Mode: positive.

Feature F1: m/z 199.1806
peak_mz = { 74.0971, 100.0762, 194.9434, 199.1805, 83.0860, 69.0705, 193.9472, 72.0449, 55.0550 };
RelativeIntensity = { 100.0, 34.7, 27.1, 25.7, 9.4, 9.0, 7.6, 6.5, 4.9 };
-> Ion C11H23N2O+, likely [M+H]+ of C11H22N2O; structure open. Class: Organic carbonic acids and derivatives. RT 0.7 min.
Possible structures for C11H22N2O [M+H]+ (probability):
  3-cyclohexyl-1,1-diethylurea, CCN(CC)C(=O)NC1CCCCC1 0.20
  none of these 0.80
Assigned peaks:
  55.0550 = C4H7+ (C7H16N2O lost)
  69.0705 = C5H9+ (C6H14N2O lost)
  72.0449 = C3H6NO+ (C8H17N lost)
  74.0971 = C4H12N+ (C7H11NO lost)
  83.0860 = C6H11+ (C5H12N2O lost)
  100.0762 = C5H10NO+ (C6H13N lost)
  199.1805 = precursor

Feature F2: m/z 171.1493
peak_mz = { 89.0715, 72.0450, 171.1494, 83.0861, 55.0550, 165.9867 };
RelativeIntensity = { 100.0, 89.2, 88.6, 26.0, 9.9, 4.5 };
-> Ion C9H19N2O+, likely [M+H]+ of C9H18N2O; structure open. RT 0.7 min.
Possible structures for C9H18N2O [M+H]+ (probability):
  3-Cyclohexyl-1,1-dimethylurea, CN(C)C(=O)NC1CCCCC1 0.28
  none of these 0.72
Assigned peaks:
  55.0550 = C4H7+ (C5H12N2O lost)
  72.0450 = C3H6NO+ (C6H13N lost)
  83.0861 = C6H11+ (C3H8N2O lost)
  89.0715 = C3H9N2O+ (C6H10 lost)
  171.1494 = precursor

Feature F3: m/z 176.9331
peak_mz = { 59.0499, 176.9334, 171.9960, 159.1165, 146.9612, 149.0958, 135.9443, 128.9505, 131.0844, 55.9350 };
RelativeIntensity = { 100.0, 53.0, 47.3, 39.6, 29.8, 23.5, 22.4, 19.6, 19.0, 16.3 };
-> Unknown. RT 0.8 min.

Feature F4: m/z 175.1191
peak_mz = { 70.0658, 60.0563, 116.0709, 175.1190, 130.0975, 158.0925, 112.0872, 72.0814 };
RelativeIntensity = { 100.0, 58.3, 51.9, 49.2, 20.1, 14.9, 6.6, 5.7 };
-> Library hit: Arginine; C6H14N4O2; [M+H]+; N=C(N)NCCCC(N)C(=O)O. (Organic acids and derivatives / Carboxylic acids and derivatives). RT 0.8 min.
Assigned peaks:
  70.0658 = C4H8N+ (C2H7N3O2 lost)
  72.0814 = C4H10N+ (C2H5N3O2 lost)
  112.0872 = C5H10N3+ (CH5NO2 lost)
  116.0709 = C5H10NO2+ from *CCCC(N)C(=O)O
  130.0975 = C5H12N3O+ (CH3NO lost)
  158.0925 = C6H12N3O2+ (NH3 lost)
  175.1190 = precursor

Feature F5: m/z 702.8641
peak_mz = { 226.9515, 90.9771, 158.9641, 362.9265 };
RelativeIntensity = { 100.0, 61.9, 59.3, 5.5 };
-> No confident match or formula. RT 0.9 min.

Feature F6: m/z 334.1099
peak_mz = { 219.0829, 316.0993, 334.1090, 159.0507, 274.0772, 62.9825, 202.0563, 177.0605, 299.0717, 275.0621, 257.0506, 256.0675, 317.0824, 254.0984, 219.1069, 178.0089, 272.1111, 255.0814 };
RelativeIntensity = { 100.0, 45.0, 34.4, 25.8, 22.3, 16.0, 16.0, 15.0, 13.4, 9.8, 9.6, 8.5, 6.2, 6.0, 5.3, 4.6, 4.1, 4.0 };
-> No confident match or formula. RT 0.9 min.

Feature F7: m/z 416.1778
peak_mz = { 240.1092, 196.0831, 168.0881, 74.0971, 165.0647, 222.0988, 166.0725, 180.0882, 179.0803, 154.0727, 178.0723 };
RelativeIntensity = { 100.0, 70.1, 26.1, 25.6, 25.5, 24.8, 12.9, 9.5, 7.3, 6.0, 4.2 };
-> Ion C16H26N5O8+, likely [M+H]+ of C16H25N5O8; structure open. Class: Pteridines and derivatives. RT 1.0 min.
Assigned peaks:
  74.0971 = C4H12N+
  154.0727 = C5H8N5O+
  165.0647 = C6H7N5O+•
  166.0725 = C6H8N5O+
  168.0881 = C6H10N5O+
  180.0882 = C7H10N5O+

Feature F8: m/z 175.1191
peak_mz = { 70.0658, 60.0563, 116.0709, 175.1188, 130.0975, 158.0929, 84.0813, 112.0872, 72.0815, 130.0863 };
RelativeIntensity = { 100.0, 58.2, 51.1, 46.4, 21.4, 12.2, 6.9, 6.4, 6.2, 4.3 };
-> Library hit: Arginine; C6H14N4O2; [M+H]+; N=C(N)NCCCC(N)C(=O)O. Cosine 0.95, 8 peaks. RT 1.0 min.
Assigned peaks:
  70.0658 = C4H8N+ (C2H7N3O2 lost)
  72.0815 = C4H10N+ (C2H5N3O2 lost)
  112.0872 = C5H10N3+ (CH5NO2 lost)
  116.0709 = C5H10NO2+ from *CCCC(N)C(=O)O
  130.0975 = C5H12N3O+ (CH3NO lost)
  158.0929 = C6H12N3O2+ (NH3 lost)
  175.1188 = precursor

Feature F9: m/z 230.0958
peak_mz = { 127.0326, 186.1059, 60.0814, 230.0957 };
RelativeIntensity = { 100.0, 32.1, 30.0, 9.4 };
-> Ergothioneine, C9H16N3O2S, [M]+, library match (level 2). SMILES C(=O)(O)C(Cc1c[nH]c(=S)[nH]1)[N+](C)(C)C Regioisomers cannot be ruled out by MS2. RT 1.1 min.
Assigned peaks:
  60.0814 = C3H10N+ protonated trimethylamine
  127.0326 = C5H7N2S+ (C4H9NO2 lost)
  186.1059 = C8H16N3S+ (CO2 lost)
  230.0957 = precursor

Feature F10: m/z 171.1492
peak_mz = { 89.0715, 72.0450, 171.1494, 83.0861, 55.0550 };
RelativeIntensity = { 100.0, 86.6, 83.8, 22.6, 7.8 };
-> Ion C9H19N2O+, likely [M+H]+ of C9H18N2O; structure open. RT 1.1 min.
Possible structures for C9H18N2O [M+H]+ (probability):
  3-Cyclohexyl-1,1-dimethylurea, CN(C)C(=O)NC1CCCCC1 0.28
  none of these 0.72
Assigned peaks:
  55.0550 = C4H7+ (C5H12N2O lost)
  72.0450 = C3H6NO+ (C6H13N lost)
  83.0861 = C6H11+ (C3H8N2O lost)
  89.0715 = C3H9N2O+ (C6H10 lost)
  171.1494 = precursor

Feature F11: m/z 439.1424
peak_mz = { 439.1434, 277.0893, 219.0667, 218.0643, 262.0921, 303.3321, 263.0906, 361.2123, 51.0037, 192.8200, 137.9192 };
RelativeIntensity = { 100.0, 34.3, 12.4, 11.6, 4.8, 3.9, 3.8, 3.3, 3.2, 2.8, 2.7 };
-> No confident match or formula. RT 1.1 min.

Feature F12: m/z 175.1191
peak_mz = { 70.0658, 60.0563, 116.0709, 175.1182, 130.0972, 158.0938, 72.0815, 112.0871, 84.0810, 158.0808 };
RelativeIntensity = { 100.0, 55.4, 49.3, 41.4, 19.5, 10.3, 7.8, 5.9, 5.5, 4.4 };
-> [M+H]+ of Arginine (C6H14N4O2); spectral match. N=C(N)NCCCC(N)C(=O)O Stereochemistry is not determined. (Carboxylic acids and derivatives). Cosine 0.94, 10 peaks. RT 1.1 min.
Assigned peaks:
  70.0658 = C4H8N+ (C2H7N3O2 lost)
  72.0815 = C4H10N+ (C2H5N3O2 lost)
  112.0871 = C5H10N3+ (CH5NO2 lost)
  116.0709 = C5H10NO2+ from *CCCC(N)C(=O)O
  130.0972 = C5H12N3O+ (CH3NO lost)
  158.0938 = C6H12N3O2+ (NH3 lost)
  175.1182 = precursor

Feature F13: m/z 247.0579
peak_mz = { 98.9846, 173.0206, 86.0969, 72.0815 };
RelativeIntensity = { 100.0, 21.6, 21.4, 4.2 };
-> Unknown. RT 1.1 min.

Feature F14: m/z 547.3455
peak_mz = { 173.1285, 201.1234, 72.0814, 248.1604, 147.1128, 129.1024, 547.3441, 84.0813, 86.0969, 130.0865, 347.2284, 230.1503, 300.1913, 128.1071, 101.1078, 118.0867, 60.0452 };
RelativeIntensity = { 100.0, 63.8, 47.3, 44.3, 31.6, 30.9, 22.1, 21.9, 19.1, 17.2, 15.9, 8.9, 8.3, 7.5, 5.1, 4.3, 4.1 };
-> Ion C24H47N6O8+, likely [M+H]+ of C24H46N6O8; structure open. Class: Carboxylic acids and derivatives. RT 1.2 min.
Assigned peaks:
  60.0452 = C2H6NO+
  72.0814 = C4H10N+
  84.0813 = C5H10N+
  86.0969 = C5H12N+
  101.1078 = C5H13N2+
  118.0867 = C5H12NO2+
  128.1071 = C7H14NO+
  129.1024 = C6H13N2O+
  130.0865 = C6H12NO2+
  147.1128 = C6H15N2O2+
  173.1285 = C8H17N2O2+
  201.1234 = C9H17N2O3+
  230.1503 = C10H20N3O3+
  248.1604 = C10H22N3O4+
  547.3441 = precursor

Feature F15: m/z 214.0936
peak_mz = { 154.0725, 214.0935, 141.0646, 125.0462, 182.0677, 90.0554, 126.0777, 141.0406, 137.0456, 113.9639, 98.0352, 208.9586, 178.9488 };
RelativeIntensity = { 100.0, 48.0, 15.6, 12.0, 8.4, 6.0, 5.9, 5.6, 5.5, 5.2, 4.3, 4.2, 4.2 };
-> Ion C7H12N5O3+, likely [M+H]+ of C7H11N5O3; structure open. Class: Carboxylic acids and derivatives. RT 1.2 min.
Possible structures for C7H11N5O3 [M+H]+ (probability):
  COC(=O)CNc1nc(N)[nH]c(=O)c1N (in silico) 0.18
  none of these 0.82
Assigned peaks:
  90.0554 = C3H8NO2+ (C4H4N4O lost)
  98.0352 = C3H4N3O+ (C4H8N2O2 lost)
  125.0462 = C4H5N4O+ (C3H7NO2 lost)
  137.0456 = C5H5N4O+ (C2H7NO2 lost)
  141.0406 = C4H5N4O2+ (C3H7NO lost)
  154.0725 = C5H8N5O+ (C2H4O2 lost)
  182.0677 = C6H8N5O2+ (CH4O lost)
  214.0935 = precursor

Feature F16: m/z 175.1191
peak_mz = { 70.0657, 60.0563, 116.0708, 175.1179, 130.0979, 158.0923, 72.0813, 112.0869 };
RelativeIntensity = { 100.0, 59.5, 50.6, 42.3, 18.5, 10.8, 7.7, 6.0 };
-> Putatively Arginine (C6H14N4O2, [M+H]+): N=C(N)NCCCC(N)C(=O)O. (Organic acids and derivatives / Carboxylic acids and derivatives). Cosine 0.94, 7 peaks. RT 1.3 min.
Assigned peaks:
  70.0657 = C4H8N+ (C2H7N3O2 lost)
  72.0813 = C4H10N+ (C2H5N3O2 lost)
  112.0869 = C5H10N3+ (CH5NO2 lost)
  116.0708 = C5H10NO2+ from *CCCC(N)C(=O)O
  130.0979 = C5H12N3O+ (CH3NO lost)
  158.0923 = C6H12N3O2+ (NH3 lost)
  175.1179 = precursor

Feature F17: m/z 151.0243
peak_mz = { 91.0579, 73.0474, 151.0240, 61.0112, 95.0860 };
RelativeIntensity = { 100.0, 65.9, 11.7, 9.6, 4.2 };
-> Unassigned. RT 1.3 min.

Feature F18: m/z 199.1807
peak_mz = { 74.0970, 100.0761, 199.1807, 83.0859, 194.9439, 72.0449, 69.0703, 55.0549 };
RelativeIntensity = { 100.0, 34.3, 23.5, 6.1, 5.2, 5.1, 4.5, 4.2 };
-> Ion C11H23N2O+, likely [M+H]+ of C11H22N2O; structure open. Class: Organic carbonic acids and derivatives. RT 1.3 min.
Possible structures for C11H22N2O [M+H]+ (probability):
  3-cyclohexyl-1,1-diethylurea, CCN(CC)C(=O)NC1CCCCC1 0.20
  none of these 0.80
Assigned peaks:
  55.0549 = C4H7+ (C7H16N2O lost)
  69.0703 = C5H9+ (C6H14N2O lost)
  72.0449 = C3H6NO+ (C8H17N lost)
  74.0970 = C4H12N+ (C7H11NO lost)
  83.0859 = C6H11+ (C5H12N2O lost)
  100.0761 = C5H10NO+ (C6H13N lost)
  199.1807 = precursor

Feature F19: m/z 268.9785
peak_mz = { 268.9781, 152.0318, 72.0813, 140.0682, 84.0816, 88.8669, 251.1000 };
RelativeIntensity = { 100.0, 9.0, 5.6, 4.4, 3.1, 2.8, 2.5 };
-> No confident match or formula. RT 1.3 min.

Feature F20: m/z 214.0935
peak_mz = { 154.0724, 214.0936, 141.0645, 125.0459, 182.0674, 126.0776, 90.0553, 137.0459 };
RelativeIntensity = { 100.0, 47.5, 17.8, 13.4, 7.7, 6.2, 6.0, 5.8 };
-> Ion C7H12N5O3+, likely [M+H]+ of C7H11N5O3; structure open. Class: Carboxylic acids and derivatives. RT 1.3 min.
Possible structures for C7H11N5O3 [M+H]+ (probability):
  COC(=O)CNc1nc(N)[nH]c(=O)c1N (in silico) 0.18
  none of these 0.82
Assigned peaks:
  90.0553 = C3H8NO2+ (C4H4N4O lost)
  125.0459 = C4H5N4O+ (C3H7NO2 lost)
  137.0459 = C5H5N4O+ (C2H7NO2 lost)
  154.0724 = C5H8N5O+ (C2H4O2 lost)
  182.0674 = C6H8N5O2+ (CH4O lost)
  214.0936 = precursor

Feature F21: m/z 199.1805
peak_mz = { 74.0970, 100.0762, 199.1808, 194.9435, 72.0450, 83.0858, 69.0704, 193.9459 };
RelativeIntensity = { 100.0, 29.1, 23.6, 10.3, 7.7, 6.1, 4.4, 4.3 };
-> Ion C11H23N2O+, likely [M+H]+ of C11H22N2O; structure open. RT 1.4 min.
Possible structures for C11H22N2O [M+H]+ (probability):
  3-cyclohexyl-1,1-diethylurea, CCN(CC)C(=O)NC1CCCCC1 0.20
  none of these 0.80
Assigned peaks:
  69.0704 = C5H9+ (C6H14N2O lost)
  72.0450 = C3H6NO+ (C8H17N lost)
  74.0970 = C4H12N+ (C7H11NO lost)
  83.0858 = C6H11+ (C5H12N2O lost)
  100.0762 = C5H10NO+ (C6H13N lost)
  199.1808 = precursor

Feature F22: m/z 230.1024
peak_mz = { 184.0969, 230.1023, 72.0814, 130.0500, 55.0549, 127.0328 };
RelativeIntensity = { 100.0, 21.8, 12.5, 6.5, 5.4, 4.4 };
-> Ion C10H16NO5+, likely [M+H]+ of C10H15NO5; structure open. Class: Carboxylic acids and derivatives. RT 1.4 min.
Possible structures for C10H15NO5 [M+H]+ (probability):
  CC(C)C(C(=O)O)N1C(=O)CCC1C(=O)O (in silico) 0.16
  CC(C)C(C(=O)O)N1CC(C(=O)O)CC1=O 0.05
  none of these 0.79
Assigned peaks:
  55.0549 = C4H7+ (C6H9NO5 lost)
  72.0814 = C4H10N+ (C6H6O5 lost)
  130.0500 = C5H8NO3+ (C5H8O2 lost)
  184.0969 = C9H14NO3+ (CH2O2 lost)
  230.1023 = precursor

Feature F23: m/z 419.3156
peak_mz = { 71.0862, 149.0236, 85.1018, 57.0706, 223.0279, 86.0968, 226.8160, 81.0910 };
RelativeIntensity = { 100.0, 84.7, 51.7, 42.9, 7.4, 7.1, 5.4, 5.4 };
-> Level 4: C26H42O4 | [M+H]+. RT 1.4 min.
Assigned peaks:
  57.0706 = C4H9+
  71.0862 = C5H11+
  85.1018 = C6H13+
  149.0236 = C8H5O3+

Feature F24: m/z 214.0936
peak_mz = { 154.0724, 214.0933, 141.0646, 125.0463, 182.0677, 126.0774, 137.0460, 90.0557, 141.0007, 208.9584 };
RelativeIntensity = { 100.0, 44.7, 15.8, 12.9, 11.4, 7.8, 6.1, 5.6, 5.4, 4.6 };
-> Ion C7H12N5O3+, likely [M+H]+ of C7H11N5O3; structure open. RT 1.4 min.
Possible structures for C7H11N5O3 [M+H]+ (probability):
  COC(=O)CNc1nc(N)[nH]c(=O)c1N (in silico) 0.18
  none of these 0.82
Assigned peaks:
  90.0557 = C3H8NO2+ (C4H4N4O lost)
  125.0463 = C4H5N4O+ (C3H7NO2 lost)
  137.0460 = C5H5N4O+ (C2H7NO2 lost)
  154.0724 = C5H8N5O+ (C2H4O2 lost)
  182.0677 = C6H8N5O2+ (CH4O lost)
  214.0933 = precursor

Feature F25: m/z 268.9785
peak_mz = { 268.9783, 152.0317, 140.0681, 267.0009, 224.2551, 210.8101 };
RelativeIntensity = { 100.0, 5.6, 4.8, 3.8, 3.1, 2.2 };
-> No annotation. RT 1.4 min.

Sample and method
Source: Fischerella muscicola PCC 7414
Acquired on: Q Exactive HF
Preparation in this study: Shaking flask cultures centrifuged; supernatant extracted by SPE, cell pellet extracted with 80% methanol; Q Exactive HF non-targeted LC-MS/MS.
Material: cell pellet
Setting: shaking flask culture
Extract: 80% methanol
Project: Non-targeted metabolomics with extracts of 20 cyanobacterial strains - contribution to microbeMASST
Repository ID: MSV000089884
